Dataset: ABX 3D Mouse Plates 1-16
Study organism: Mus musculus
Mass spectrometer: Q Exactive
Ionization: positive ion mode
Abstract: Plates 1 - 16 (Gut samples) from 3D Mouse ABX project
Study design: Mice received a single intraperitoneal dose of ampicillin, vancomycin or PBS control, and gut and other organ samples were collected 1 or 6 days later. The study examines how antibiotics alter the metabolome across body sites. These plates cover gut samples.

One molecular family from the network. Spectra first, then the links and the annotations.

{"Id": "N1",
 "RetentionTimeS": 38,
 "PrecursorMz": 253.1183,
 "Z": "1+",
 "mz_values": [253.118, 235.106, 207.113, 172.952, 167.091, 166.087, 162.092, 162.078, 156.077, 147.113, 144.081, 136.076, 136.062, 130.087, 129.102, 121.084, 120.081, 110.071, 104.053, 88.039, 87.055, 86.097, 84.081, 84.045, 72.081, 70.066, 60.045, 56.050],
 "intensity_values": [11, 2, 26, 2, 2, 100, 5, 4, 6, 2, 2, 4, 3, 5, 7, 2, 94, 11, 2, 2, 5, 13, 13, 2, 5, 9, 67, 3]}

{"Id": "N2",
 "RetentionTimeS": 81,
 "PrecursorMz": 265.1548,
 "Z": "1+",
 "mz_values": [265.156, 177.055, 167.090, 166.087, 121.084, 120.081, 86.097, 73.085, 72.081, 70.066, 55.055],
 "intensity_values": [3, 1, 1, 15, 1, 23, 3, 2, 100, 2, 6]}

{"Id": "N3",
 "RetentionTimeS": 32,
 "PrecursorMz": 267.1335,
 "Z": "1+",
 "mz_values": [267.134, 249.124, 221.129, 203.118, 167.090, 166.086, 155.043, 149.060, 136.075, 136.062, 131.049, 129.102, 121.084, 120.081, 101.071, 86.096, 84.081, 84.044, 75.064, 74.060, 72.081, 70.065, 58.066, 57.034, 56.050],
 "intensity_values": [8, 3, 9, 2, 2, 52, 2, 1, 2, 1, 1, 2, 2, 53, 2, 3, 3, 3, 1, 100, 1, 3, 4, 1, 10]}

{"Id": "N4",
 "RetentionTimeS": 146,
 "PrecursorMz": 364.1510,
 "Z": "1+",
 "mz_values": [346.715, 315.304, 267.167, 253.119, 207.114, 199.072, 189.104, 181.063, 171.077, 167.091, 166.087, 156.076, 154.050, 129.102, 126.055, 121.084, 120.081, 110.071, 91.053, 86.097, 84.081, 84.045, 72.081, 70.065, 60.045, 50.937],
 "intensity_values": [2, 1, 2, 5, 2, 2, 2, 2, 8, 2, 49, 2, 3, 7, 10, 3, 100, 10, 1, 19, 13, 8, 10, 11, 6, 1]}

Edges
N1 to N3: +14.015, +CH2
N2 to N3: +1.979, +O -CH2
N1 to N4: +111.033, +C5H5NO2

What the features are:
N3: Neutral formula C13H18N2O4 ([M+H]+); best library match H-Thr-Phe-OH, SMILES CC(O)C(N)C(=O)NC(Cc1ccccc1)C(=O)O. Class: Organic acids and derivatives > Carboxylic acids and derivatives.
N1: Putatively Ser-phe (C12H16N2O4, [M+H]+): NC(CO)C(=O)NC(Cc1ccccc1)C(=O)O. Belongs to Carboxylic acids and derivatives.
N2: Neutral formula C14H20N2O3 ([M+H]+); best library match Valylphenylalanine, SMILES CC(C)C(N)C(O)=NC(Cc1ccccc1)C(=O)O. Compound class: Organic acids and derivatives > Carboxylic acids and derivatives.
N4: Fragment formulas: 166.087 C9H12NO2+, 120.081 C8H10N+, 86.097 C5H12N+, 84.081 C5H10N+, 72.081 C4H10N+, 70.065 C4H8N+. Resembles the [M+H]+ spectrum of Glu-Val-Phe (CC(C)C(NC(=O)C(N)CCC(=O)O)C(=O)NC(Cc1ccccc1)C(=O)O, m/z 394.1973); the precursor differs by -C2H6. That gives C17H21N3O6 ([M+H]+). The formula is firmer than the structure.
